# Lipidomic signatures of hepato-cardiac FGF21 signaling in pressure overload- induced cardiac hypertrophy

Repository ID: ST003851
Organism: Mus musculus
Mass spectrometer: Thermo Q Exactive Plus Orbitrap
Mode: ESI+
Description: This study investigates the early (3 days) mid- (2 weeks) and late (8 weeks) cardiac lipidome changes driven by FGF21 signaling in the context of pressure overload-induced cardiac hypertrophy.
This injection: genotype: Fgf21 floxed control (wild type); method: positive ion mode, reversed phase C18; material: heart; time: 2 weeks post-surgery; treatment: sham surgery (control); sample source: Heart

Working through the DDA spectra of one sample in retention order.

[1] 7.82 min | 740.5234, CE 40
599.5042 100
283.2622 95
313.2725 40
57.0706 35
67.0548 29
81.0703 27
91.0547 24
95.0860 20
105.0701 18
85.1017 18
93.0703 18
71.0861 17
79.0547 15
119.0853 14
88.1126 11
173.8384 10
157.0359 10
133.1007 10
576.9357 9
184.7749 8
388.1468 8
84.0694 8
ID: PE 36:4, C41H74NO8P, [M+H]+; phosphatidylethanolamine by its class-specific fragments. Sum composition; the individual chains are not resolved.
Assigned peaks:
  57.0706 = C4H9+
  67.0548 = C5H7+
  71.0861 = C5H11+
  79.0547 = C6H7+
  81.0703 = C6H9+
  85.1017 = C6H13+
  88.1126 = C5H14N+
  91.0547 = C7H7+
  93.0703 = C7H9+
  95.0860 = C7H11+
  105.0701 = C8H9+
  119.0853 = C9H11+
  133.1007 = C10H13+
  599.5042 = C39H67O4+

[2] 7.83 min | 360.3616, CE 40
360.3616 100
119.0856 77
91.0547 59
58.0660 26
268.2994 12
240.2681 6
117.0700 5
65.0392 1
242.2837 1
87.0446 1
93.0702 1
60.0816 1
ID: Ion C25H46N+, likely [M]+ of C25H46N; structure open. Estimated probability 0.97.
Candidates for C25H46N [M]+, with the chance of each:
  (4-ethylphenyl)methyl-dimethyl-tetradecylazanium, CCCCCCCCCCCCCC[N+](C)(C)Cc1ccc(CC)cc1, p=49%
  Cetalkonium, CCCCCCCCCCCCCCCC[N+](C)(C)Cc1ccccc1, p=13%
  other, p=38%
Assigned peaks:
  58.0660 = C3H8N+
  91.0547 = C7H7+
  117.0700 = C9H9+
  119.0856 = C9H11+
  240.2681 = C16H34N+
  268.2994 = C18H38N+ (C7H8 lost)
  360.3616 = C25H46N+ precursor

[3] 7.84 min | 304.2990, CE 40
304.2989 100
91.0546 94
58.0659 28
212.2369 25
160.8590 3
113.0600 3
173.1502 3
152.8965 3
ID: The ion is C21H38N+. Estimated probability 1.00.
Assigned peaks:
  58.0659 = C3H8N+
  91.0546 = C7H7+
  212.2369 = C14H30N+ (C7H8 lost)
  304.2989 = C21H38N+ precursor

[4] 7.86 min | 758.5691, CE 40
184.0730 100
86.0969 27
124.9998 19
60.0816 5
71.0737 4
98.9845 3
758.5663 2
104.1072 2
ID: PC 34:2, C42H80NO8P, [M+H]+; phosphatidylcholine by its class-specific fragments.
Assigned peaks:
  60.0816 = C3H10N+
  86.0969 = C5H12N+
  124.9998 = C2H6O4P+
  184.0730 = C5H15NO4P+
  758.5663 = C42H81NO8P+ precursor

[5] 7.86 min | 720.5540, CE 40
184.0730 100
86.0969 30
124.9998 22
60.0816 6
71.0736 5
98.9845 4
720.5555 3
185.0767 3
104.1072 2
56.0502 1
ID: [M+H]+ of PC 31:0, C39H78NO8P (rule-based lipid annotation).
Assigned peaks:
  60.0816 = C3H10N+
  86.0969 = C5H12N+
  124.9998 = C2H6O4P+
  184.0730 = C5H15NO4P+
  720.5555 = C39H79NO8P+ precursor

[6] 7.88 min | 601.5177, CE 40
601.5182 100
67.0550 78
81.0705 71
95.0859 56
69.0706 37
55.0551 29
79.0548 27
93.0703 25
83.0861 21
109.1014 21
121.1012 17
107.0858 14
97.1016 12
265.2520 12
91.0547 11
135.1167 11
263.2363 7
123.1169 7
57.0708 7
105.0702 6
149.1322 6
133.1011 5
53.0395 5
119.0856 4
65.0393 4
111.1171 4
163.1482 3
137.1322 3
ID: Ion C39H69O4+, likely [M+H-H2O]+ of C39H70O5; structure open. Estimated probability 0.91.
Assigned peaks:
  53.0395 = C4H5+
  55.0551 = C4H7+
  57.0708 = C4H9+
  65.0393 = C5H5+
  67.0550 = C5H7+
  69.0706 = C5H9+
  79.0548 = C6H7+
  81.0705 = C6H9+
  83.0861 = C6H11+
  91.0547 = C7H7+
  93.0703 = C7H9+
  95.0859 = C7H11+
  97.1016 = C7H13+
  105.0702 = C8H9+
  107.0858 = C8H11+
  109.1014 = C8H13+
  111.1171 = C8H15+
  119.0856 = C9H11+
  121.1012 = C9H13+
  123.1169 = C9H15+
  133.1011 = C10H13+
  135.1167 = C10H15+
  149.1322 = C11H17+
  163.1482 = C12H19+
  263.2363 = C18H31O+
  265.2520 = C18H33O+
  601.5182 = C39H69O4+ precursor

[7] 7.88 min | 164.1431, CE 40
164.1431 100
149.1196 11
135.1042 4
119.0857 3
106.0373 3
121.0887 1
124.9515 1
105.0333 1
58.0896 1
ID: Ion C11H18N+, likely [M+H]+ of C11H17N; structure open. Estimated probability 0.93.
Assigned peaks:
  119.0857 = C9H11+ (C2H7N lost)
  121.0887 = C8H11N+•
  135.1042 = C9H13N+•
  149.1196 = C10H15N+•
  164.1431 = C11H18N+ precursor

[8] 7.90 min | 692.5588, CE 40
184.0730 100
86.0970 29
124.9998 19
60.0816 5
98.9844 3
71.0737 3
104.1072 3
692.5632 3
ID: Lipid: PC O-30:0 (C38H78NO7P, [M+H]+).
Assigned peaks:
  60.0816 = C3H10N+
  86.0970 = C5H12N+
  124.9998 = C2H6O4P+
  184.0730 = C5H15NO4P+
  692.5632 = C38H79NO7P+ precursor

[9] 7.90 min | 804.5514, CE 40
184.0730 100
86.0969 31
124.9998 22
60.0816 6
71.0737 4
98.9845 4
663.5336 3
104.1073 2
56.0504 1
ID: Ion C46H79NO8P+, likely [M+H]+ of C46H78NO8P; structure open. Estimated probability 0.99.
Assigned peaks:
  60.0816 = C3H10N+
  86.0969 = C5H12N+
  124.9998 = C2H6O4P+
  184.0730 = C5H15NO4P+

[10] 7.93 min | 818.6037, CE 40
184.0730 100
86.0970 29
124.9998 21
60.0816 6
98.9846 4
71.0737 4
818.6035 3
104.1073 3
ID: [M+H]+ of PC O-40:7, C48H84NO7P (rule-based lipid annotation).
Assigned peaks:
  60.0816 = C3H10N+
  86.0970 = C5H12N+
  98.9846 = H4O4P+
  124.9998 = C2H6O4P+
  184.0730 = C5H15NO4P+
  818.6035 = C48H85NO7P+ precursor

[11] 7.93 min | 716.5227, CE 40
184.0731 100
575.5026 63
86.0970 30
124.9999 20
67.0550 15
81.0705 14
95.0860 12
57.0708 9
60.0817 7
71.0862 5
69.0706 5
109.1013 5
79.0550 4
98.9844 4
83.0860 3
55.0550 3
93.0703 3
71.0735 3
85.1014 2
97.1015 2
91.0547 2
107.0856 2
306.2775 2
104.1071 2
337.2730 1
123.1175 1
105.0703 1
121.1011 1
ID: The ion is C39H75NO8P+. Estimated probability 0.99.
Assigned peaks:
  57.0708 = C4H9+
  60.0817 = C3H10N+
  67.0550 = C5H7+
  69.0706 = C5H9+
  71.0862 = C5H11+
  79.0550 = C6H7+
  81.0705 = C6H9+
  86.0970 = C5H12N+
  95.0860 = C7H11+
  109.1013 = C8H13+
  124.9999 = C2H6O4P+
  184.0731 = C5H15NO4P+
  575.5026 = C37H67O4+

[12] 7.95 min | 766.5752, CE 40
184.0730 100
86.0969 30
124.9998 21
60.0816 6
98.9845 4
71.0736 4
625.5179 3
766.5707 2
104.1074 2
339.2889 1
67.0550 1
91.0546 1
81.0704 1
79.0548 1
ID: Lipid: PC O-36:5 (C44H80NO7P, [M+H]+). Sum composition; the individual chains are not resolved.
Assigned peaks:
  60.0816 = C3H10N+
  86.0969 = C5H12N+
  98.9845 = H4O4P+
  124.9998 = C2H6O4P+
  184.0730 = C5H15NO4P+
  766.5707 = C44H81NO7P+ precursor

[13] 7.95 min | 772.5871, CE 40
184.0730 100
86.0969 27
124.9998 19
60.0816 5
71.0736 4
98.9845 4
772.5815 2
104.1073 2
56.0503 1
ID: The ion is C43H83NO8P+. Likely class: Glycerophospholipids. Estimated probability 0.99.
Assigned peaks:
  60.0816 = C3H10N+
  86.0969 = C5H12N+
  124.9998 = C2H6O4P+
  184.0730 = C5H15NO4P+
  772.5815 = C43H83NO8P+ precursor

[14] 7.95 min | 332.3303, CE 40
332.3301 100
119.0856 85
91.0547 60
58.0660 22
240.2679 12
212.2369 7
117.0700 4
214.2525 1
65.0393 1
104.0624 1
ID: Ion formula probably C23H42N+. Estimated probability 0.79.
Assigned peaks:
  58.0660 = C3H8N+
  91.0547 = C7H7+
  117.0700 = C9H9+
  119.0856 = C9H11+
  212.2369 = C14H30N+
  240.2679 = C16H34N+ (C7H8 lost)
  332.3301 = C23H42N+ precursor

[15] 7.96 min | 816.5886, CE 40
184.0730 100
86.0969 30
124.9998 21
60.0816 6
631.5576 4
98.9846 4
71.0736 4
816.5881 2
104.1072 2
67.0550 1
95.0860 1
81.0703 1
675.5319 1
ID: Level 3: PC O-40:8 | C48H82NO7P | [M+H]+. Sum composition; the individual chains are not resolved.
Assigned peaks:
  60.0816 = C3H10N+
  86.0969 = C5H12N+
  98.9846 = H4O4P+
  124.9998 = C2H6O4P+
  184.0730 = C5H15NO4P+
  816.5881 = C48H83NO7P+ precursor

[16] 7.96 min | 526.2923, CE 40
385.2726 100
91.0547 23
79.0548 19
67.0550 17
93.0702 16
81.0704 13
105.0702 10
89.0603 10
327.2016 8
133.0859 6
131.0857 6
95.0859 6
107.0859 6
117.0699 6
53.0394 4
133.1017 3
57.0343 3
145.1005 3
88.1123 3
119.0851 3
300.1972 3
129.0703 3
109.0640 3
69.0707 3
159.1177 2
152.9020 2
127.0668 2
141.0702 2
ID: Level 3: LPE 22:6 | C27H44NO7P | [M+H]+.
Assigned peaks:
  53.0394 = C4H5+
  67.0550 = C5H7+
  79.0548 = C6H7+
  81.0704 = C6H9+
  91.0547 = C7H7+
  93.0702 = C7H9+
  95.0859 = C7H11+
  105.0702 = C8H9+
  107.0859 = C8H11+
  117.0699 = C9H9+
  131.0857 = C10H11+

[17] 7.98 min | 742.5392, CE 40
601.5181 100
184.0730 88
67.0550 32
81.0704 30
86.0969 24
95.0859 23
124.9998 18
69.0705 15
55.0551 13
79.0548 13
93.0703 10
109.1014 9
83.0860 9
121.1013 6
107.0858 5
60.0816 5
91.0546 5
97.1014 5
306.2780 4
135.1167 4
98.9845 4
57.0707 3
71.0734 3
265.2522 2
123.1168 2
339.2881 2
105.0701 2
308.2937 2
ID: The ion is C41H77NO8P+. Likely class: Glycerophospholipids. Estimated probability 1.00.
Assigned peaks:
  55.0551 = C4H7+
  60.0816 = C3H10N+
  67.0550 = C5H7+
  69.0705 = C5H9+
  79.0548 = C6H7+
  81.0704 = C6H9+
  83.0860 = C6H11+
  86.0969 = C5H12N+
  91.0546 = C7H7+
  93.0703 = C7H9+
  95.0859 = C7H11+
  97.1014 = C7H13+
  107.0858 = C8H11+
  109.1014 = C8H13+
  121.1013 = C9H13+
  124.9998 = C2H6O4P+
  135.1167 = C10H15+
  184.0730 = C5H15NO4P+
  601.5181 = C39H69O4+

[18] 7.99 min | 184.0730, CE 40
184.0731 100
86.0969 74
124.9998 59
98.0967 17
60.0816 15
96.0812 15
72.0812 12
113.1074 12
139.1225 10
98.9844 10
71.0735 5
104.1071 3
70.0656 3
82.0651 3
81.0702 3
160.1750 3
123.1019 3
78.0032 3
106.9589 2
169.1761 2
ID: The ion is C5H15NO4P+. Possibly formed in the source. Estimated probability 1.00.
Assigned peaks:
  60.0816 = C3H10N+
  70.0656 = C4H8N+
  72.0812 = C4H10N+
  86.0969 = C5H12N+ (H3PO4 lost)
  98.9844 = H4O4P+ (C5H11N lost)
  104.1071 = C5H14NO+ (HPO3 lost)
  124.9998 = C2H6O4P+ (C3H9N lost)
  184.0731 = C5H15NO4P+ precursor

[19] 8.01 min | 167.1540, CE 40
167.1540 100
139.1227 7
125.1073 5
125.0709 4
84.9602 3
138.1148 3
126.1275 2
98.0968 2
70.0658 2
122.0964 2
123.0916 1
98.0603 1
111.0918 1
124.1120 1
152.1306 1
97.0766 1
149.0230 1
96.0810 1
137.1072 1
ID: The ion is C10H19N2+. Estimated probability 0.99.
Assigned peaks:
  70.0658 = C4H8N+ (C6H11N lost)
  96.0810 = C6H10N+ (C4H9N lost)
  97.0766 = C5H9N2+ (C5H10 lost)
  98.0968 = C6H12N+ (C4H7N lost)
  111.0918 = C6H11N2+ (C4H8 lost)
  122.0964 = C8H12N+ (C2H7N lost)
  123.0916 = C7H11N2+ (C3H8 lost)
  124.1120 = C8H14N+ (C2H5N lost)
  125.1073 = C7H13N2+ (C3H6 lost)
  126.1275 = C8H16N+ (C2H3N lost)
  137.1072 = C8H13N2+ (C2H6 lost)
  139.1227 = C8H15N2+ (C2H4 lost)
  167.1540 = C10H19N2+ precursor

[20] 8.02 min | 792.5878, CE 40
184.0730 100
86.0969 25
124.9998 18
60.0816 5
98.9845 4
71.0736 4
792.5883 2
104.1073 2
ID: Level 3: PC O-38:6 | C46H82NO7P | [M+H]+.
Assigned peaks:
  60.0816 = C3H10N+
  86.0969 = C5H12N+
  124.9998 = C2H6O4P+
  184.0730 = C5H15NO4P+
  792.5883 = C46H83NO7P+ precursor
